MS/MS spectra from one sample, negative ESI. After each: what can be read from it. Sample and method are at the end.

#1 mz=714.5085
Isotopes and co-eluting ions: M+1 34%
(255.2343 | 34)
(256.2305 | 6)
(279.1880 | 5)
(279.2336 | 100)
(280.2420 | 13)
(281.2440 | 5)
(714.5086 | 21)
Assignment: [M-H]- of PE 16:0_18:2, C39H74NO8P (rule-based lipid annotation). It comes off at 256 s. Energy setting: 20.
Peak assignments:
- 255.2343 = C16H31O2-
- 279.2336 = C18H31O2-
- 714.5086 = C39H73NO8P- precursor

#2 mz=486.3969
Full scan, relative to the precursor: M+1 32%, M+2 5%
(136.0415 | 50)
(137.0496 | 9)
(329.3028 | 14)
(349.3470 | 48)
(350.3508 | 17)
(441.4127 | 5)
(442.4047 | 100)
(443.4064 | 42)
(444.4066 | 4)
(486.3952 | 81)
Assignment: Composition C31H52NO3-; not identified further. Class: Benzene and substituted derivatives. It comes off at 264 s. Energy setting: 20.
Peak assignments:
- 136.0415 = C7H6NO2-
- 349.3470 = C24H45O-
- 442.4047 = C30H52NO- loss of CO2
- 486.3952 = C31H52NO3- precursor

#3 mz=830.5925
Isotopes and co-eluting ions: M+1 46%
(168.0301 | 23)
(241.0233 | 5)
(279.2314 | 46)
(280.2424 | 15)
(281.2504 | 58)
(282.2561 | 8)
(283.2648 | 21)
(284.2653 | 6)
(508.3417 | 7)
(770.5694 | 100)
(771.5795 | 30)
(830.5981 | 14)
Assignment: Lipid: PC 36:2 (C44H84NO8P, [M+HCOO]-). It comes off at 274 s. Energy setting: 20.
Peak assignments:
- 168.0301 = C7H6NO4-
- 279.2314 = C18H31O2-
- 281.2504 = C18H33O2-
- 283.2648 = C18H35O2-
- 508.3417 = C25H51NO7P-
- 770.5694 = C43H81NO8P- loss of C2H4O2
- 771.5795 = C43H82NO8P-•
- 830.5981 = C45H85NO10P- precursor

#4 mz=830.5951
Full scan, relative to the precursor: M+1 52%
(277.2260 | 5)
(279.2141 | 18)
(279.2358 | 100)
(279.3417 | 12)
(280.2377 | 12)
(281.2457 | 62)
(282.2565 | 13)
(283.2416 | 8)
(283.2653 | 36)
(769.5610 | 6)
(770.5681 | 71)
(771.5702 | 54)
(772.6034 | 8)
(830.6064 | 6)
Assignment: [M+HCOO]- of PC 36:2, C44H84NO8P (rule-based lipid annotation). It comes off at 275 s. Energy setting: 20.
Peak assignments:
- 283.2416 = C21H31-
- 283.2653 = C18H35O2-
- 770.5681 = C43H81NO8P- loss of C2H4O2

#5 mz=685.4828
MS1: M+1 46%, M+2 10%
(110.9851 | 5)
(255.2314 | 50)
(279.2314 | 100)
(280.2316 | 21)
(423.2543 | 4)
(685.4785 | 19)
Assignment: C38H70O8P-; most likely C38H71O8P as [M-H]-. No structure assigned. It comes off at 246 s. Energy setting: 20.
Candidates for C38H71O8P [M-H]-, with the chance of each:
- CCCCCC=CCC=CCCCCCCCC(=O)OCC(COP(=O)(O)OC)OC(=O)CCCCCCCCCCCCCCC (in silico), p=0.13
- CCCCCCC=CCCCCCCCC(=O)OCC(COP(=O)(O)OC)OC(=O)CCCCCCCC=CCCCCCCCC, p=0.11
- CCCCCCCC=CCCCCCCCC(=O)OCC(COP(=O)(O)OC)OC(=O)CCCCCCCC=CCCCCCCC, p=0.04
- something else, p=0.72
Peak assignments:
- 110.9851 = CH4O4P-
- 255.2314 = C16H31O2-
- 279.2314 = C18H31O2-
- 423.2543 = C20H40O7P-
- 685.4785 = C38H70O8P- precursor

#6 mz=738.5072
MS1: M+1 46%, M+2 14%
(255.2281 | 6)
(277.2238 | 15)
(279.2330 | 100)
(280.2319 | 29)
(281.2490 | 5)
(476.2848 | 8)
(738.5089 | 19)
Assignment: phosphatidylethanolamine; PE 18:2_18:2; C41H74NO8P; [M-H]-. It comes off at 244 s. Energy setting: 20.
Peak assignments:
- 279.2330 = C18H31O2-
- 281.2490 = C18H33O2-
- 738.5089 = C41H73NO8P- precursor

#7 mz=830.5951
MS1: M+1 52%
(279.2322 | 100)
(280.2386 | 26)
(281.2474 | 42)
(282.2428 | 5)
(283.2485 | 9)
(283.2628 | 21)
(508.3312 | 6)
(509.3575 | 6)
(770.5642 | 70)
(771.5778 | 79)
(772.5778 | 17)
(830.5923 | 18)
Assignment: Lipid: PC 36:2 (C44H84NO8P, [M+HCOO]-). It comes off at 275 s. Energy setting: 20.
Peak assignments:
- 279.2322 = C18H31O2-
- 281.2474 = C18H33O2-
- 283.2628 = C18H35O2-
- 771.5778 = C43H82NO8P-•
- 830.5923 = C45H85NO10P- precursor

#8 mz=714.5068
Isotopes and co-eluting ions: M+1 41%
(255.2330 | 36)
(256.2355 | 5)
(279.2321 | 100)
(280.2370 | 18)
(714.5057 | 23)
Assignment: Lipid: PE 16:0_18:2 (C39H74NO8P, [M-H]-). Double-bond positions are not determined. It comes off at 254 s. Energy setting: 20.
Peak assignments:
- 255.2330 = C16H31O2-
- 279.2321 = C18H31O2-
- 714.5057 = C39H73NO8P- precursor

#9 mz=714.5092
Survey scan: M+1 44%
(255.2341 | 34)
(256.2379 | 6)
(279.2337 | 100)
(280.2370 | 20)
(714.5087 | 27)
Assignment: phosphatidylethanolamine; PE 16:0_18:2; C39H74NO8P; [M-H]-. It comes off at 253 s. Energy setting: 20.
Peak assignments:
- 255.2341 = C16H31O2-
- 279.2337 = C18H31O2-
- 714.5087 = C39H73NO8P- precursor

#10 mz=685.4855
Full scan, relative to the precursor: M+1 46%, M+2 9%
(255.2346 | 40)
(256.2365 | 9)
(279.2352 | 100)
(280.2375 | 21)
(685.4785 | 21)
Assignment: C38H70O8P-; most likely C38H71O8P as [M-H]-. No structure assigned. It comes off at 243 s. Energy setting: 20.
Candidates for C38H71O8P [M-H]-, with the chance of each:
- CCCCCC=CCC=CCCCCCCCC(=O)OCC(COP(=O)(O)OC)OC(=O)CCCCCCCCCCCCCCC (in silico), p=0.13
- CCCCCCC=CCCCCCCCC(=O)OCC(COP(=O)(O)OC)OC(=O)CCCCCCCC=CCCCCCCCC, p=0.11
- CCCCCCCC=CCCCCCCCC(=O)OCC(COP(=O)(O)OC)OC(=O)CCCCCCCC=CCCCCCCC, p=0.04
- something else, p=0.72
Peak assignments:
- 255.2346 = C16H31O2-
- 279.2352 = C18H31O2-
- 685.4785 = C38H70O8P- precursor

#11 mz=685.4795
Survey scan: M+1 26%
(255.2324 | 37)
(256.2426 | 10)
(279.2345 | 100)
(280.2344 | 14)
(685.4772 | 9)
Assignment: C38H70O8P-; most likely C38H71O8P as [M-H]-. No structure assigned. It comes off at 247 s. Energy setting: 20.
Candidates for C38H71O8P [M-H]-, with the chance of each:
- CCCCCC=CCC=CCCCCCCCC(=O)OCC(COP(=O)(O)OC)OC(=O)CCCCCCCCCCCCCCC (in silico), p=0.13
- CCCCCCC=CCCCCCCCC(=O)OCC(COP(=O)(O)OC)OC(=O)CCCCCCCC=CCCCCCCCC, p=0.11
- CCCCCCCC=CCCCCCCCC(=O)OCC(COP(=O)(O)OC)OC(=O)CCCCCCCC=CCCCCCCC, p=0.04
- something else, p=0.72
Peak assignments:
- 255.2324 = C16H31O2-
- 279.2345 = C18H31O2-
- 685.4772 = C38H70O8P- precursor

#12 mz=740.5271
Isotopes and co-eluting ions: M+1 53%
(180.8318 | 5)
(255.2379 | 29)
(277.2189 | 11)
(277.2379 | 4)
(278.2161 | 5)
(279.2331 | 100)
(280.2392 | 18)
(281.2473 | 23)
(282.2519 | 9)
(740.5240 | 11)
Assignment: Lipid: PE 18:1_18:2 (C41H76NO8P, [M-H]-). It comes off at 259 s. Energy setting: 20.
Peak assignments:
- 277.2189 = C18H29O2-
- 277.2379 = C15H33O4-
- 279.2331 = C18H31O2-
- 281.2473 = C18H33O2-
- 740.5240 = C41H75NO8P- precursor

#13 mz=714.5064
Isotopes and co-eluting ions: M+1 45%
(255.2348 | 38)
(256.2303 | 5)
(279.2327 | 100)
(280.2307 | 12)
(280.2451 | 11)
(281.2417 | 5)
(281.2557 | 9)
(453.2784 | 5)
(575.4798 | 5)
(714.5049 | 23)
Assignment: C39H73NO8P-; most likely C39H74NO8P as [M-H]-. No structure assigned. It comes off at 258 s. Energy setting: 20.
Peak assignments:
- 255.2348 = C16H31O2-
- 279.2327 = C18H31O2-
- 453.2784 = C25H42O5P-
- 575.4798 = C33H68O5P-
- 714.5049 = C39H73NO8P- precursor

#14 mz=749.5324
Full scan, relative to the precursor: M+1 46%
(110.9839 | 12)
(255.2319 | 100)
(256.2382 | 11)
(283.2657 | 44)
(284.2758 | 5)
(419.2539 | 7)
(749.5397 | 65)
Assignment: C40H78O10P-; most likely C40H79O10P as [M-H]-. No structure assigned. It comes off at 259 s. Energy setting: 20.
Peak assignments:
- 255.2319 = C16H31O2-
- 283.2657 = C18H35O2-
- 419.2539 = C21H40O6P-
- 749.5397 = C40H78O10P- precursor

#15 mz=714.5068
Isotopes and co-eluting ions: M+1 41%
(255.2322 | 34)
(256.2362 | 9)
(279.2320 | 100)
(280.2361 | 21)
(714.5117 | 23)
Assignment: Level 3: PE 16:0_18:2 | C39H74NO8P | [M-H]-. It comes off at 255 s. Energy setting: 20.
Peak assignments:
- 255.2322 = C16H31O2-
- 279.2320 = C18H31O2-
- 714.5117 = C39H73NO8P- precursor

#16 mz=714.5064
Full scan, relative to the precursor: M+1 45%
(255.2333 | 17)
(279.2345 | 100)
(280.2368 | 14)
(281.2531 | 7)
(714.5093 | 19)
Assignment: C39H73NO8P-; most likely C39H74NO8P as [M-H]-. No structure assigned. It comes off at 258 s. Energy setting: 20.
Peak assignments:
- 255.2333 = C16H31O2-
- 279.2345 = C18H31O2-
- 714.5093 = C39H73NO8P- precursor

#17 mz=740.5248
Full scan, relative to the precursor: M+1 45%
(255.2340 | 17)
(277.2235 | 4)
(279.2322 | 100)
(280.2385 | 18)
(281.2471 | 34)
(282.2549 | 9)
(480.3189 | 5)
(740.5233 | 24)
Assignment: C41H75NO8P-; most likely C41H76NO8P as [M-H]-. No structure assigned. It comes off at 257 s. Energy setting: 20.
Peak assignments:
- 255.2340 = C16H31O2-
- 279.2322 = C18H31O2-
- 281.2471 = C18H33O2-
- 740.5233 = C41H75NO8P- precursor

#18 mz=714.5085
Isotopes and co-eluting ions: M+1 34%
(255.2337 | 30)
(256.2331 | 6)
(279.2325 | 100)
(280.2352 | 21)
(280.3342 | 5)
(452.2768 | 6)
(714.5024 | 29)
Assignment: Composition C39H73NO8P-; not identified further. It comes off at 257 s. Energy setting: 20.
Peak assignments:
- 255.2337 = C16H31O2-
- 279.2325 = C18H31O2-
- 452.2768 = C21H43NO7P-
- 714.5024 = C39H73NO8P- precursor

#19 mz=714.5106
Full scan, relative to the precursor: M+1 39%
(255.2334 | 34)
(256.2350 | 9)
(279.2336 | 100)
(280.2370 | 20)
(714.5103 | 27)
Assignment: phosphatidylethanolamine; PE 16:0_18:2; C39H74NO8P; [M-H]-. It comes off at 250 s. Energy setting: 20.
Peak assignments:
- 255.2334 = C16H31O2-
- 279.2336 = C18H31O2-
- 714.5103 = C39H73NO8P- precursor

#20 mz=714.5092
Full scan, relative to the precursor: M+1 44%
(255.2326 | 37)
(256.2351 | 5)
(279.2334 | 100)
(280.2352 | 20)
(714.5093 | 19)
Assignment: Lipid: PE 16:0_18:2 (C39H74NO8P, [M-H]-). Chain lengths come from the fragments; sn-positions and double-bond positions are open. It comes off at 252 s. Energy setting: 20.
Peak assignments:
- 255.2326 = C16H31O2-
- 279.2334 = C18H31O2-
- 714.5093 = C39H73NO8P- precursor

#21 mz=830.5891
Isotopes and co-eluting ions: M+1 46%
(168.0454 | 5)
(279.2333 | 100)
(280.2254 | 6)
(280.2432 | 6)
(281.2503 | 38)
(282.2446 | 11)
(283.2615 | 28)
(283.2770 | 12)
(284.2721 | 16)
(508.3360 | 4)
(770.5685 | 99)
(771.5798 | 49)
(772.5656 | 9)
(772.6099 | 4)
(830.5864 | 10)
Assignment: Level 3: PC 36:2 | C44H84NO8P | [M+HCOO]-. It comes off at 276 s. Energy setting: 20.
Peak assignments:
- 168.0454 = C11H6NO-
- 279.2333 = C18H31O2-
- 281.2503 = C18H33O2-
- 282.2446 = C17H32NO2-
- 770.5685 = C43H81NO8P- loss of C2H4O2
- 771.5798 = C43H82NO8P-•
- 830.5864 = C45H85NO10P- precursor

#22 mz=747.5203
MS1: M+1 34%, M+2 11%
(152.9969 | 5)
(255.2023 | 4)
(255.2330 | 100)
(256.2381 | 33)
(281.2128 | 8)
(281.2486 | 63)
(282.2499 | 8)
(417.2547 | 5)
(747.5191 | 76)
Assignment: PG 16:0_18:1, C40H77O10P, [M-H]-; phosphatidylglycerol (or its isomer BMP) by its class-specific fragments. Chain lengths come from the fragments; sn-positions and double-bond positions are open. It comes off at 243 s. Energy setting: 20.
Peak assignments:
- 152.9969 = C3H6O5P-
- 255.2330 = C16H31O2-
- 281.2128 = C17H29O3-
- 281.2486 = C18H33O2-
- 747.5191 = C40H76O10P- precursor

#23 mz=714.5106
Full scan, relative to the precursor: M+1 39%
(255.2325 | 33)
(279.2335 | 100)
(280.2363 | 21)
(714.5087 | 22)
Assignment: Level 3: PE 16:0_18:2 | C39H74NO8P | [M-H]-. It comes off at 249 s. Energy setting: 20.
Peak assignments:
- 255.2325 = C16H31O2-
- 279.2335 = C18H31O2-
- 714.5087 = C39H73NO8P- precursor

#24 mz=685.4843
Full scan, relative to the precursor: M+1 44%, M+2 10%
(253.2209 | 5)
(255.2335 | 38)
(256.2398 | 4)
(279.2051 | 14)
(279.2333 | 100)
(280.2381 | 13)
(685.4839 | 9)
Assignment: C38H70O8P-; most likely C38H71O8P as [M-H]-. No structure assigned. It comes off at 245 s. Energy setting: 20.
Candidates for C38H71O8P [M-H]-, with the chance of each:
- CCCCCC=CCC=CCCCCCCCC(=O)OCC(COP(=O)(O)OC)OC(=O)CCCCCCCCCCCCCCC (in silico), p=0.13
- CCCCCCC=CCCCCCCCC(=O)OCC(COP(=O)(O)OC)OC(=O)CCCCCCCC=CCCCCCCCC, p=0.11
- CCCCCCCC=CCCCCCCCC(=O)OCC(COP(=O)(O)OC)OC(=O)CCCCCCCC=CCCCCCCC, p=0.04
- something else, p=0.72
Peak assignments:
- 255.2335 = C16H31O2-
- 279.2333 = C18H31O2-
- 685.4839 = C38H70O8P- precursor

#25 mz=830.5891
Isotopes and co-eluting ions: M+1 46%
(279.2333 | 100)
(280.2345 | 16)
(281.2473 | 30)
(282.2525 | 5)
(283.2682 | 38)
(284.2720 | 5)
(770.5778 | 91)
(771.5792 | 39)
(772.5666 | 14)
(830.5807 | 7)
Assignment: PC 18:1_18:1, C44H84NO8P, [M+HCOO]-; phosphatidylcholine by its class-specific fragments. It comes off at 276 s. Energy setting: 20.
Peak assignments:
- 279.2333 = C18H31O2-
- 281.2473 = C18H33O2-
- 772.5666 = C43H81O9P-•

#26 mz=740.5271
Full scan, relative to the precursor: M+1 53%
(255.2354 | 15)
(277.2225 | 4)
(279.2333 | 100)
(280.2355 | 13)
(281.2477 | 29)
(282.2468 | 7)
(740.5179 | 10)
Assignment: [M-H]- of PE 18:1_18:2, C41H76NO8P (rule-based lipid annotation). It comes off at 258 s. Energy setting: 20.
Peak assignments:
- 279.2333 = C18H31O2-
- 281.2477 = C18H33O2-
- 740.5179 = C41H75NO8P- precursor

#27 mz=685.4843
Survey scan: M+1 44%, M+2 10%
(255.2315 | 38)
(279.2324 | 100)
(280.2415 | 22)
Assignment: C38H70O8P-; most likely C38H71O8P as [M-H]-. No structure assigned. It comes off at 244 s. Energy setting: 20.
Candidates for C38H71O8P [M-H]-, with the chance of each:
- CCCCCC=CCC=CCCCCCCCC(=O)OCC(COP(=O)(O)OC)OC(=O)CCCCCCCCCCCCCCC (in silico), p=0.13
- CCCCCCC=CCCCCCCCC(=O)OCC(COP(=O)(O)OC)OC(=O)CCCCCCCC=CCCCCCCCC, p=0.11
- CCCCCCCC=CCCCCCCCC(=O)OCC(COP(=O)(O)OC)OC(=O)CCCCCCCC=CCCCCCCC, p=0.04
- something else, p=0.72
Peak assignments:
- 255.2315 = C16H31O2-
- 279.2324 = C18H31O2-

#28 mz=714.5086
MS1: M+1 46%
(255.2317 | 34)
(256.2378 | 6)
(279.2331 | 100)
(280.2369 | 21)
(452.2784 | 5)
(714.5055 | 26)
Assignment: Lipid: PE 16:0_18:2 (C39H74NO8P, [M-H]-). Chain lengths come from the fragments; sn-positions and double-bond positions are open. It comes off at 251 s. Energy setting: 20.
Peak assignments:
- 255.2317 = C16H31O2-
- 279.2331 = C18H31O2-
- 452.2784 = C21H43NO7P-
- 714.5055 = C39H73NO8P- precursor

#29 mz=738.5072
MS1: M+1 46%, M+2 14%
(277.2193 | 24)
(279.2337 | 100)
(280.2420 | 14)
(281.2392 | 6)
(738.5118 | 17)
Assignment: Level 3: PE 18:2_18:2 | C41H74NO8P | [M-H]-. It comes off at 245 s. Energy setting: 20.
Peak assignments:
- 277.2193 = C18H29O2-
- 279.2337 = C18H31O2-
- 738.5118 = C41H73NO8P- precursor

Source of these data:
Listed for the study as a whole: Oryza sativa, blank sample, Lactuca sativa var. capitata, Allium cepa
Instrument: Waters Xevo G2 Q-Tof
Sample metadata: cultivar: White star; growth med: soil (promix and vermiculite); organism: Allium fistulosum
Data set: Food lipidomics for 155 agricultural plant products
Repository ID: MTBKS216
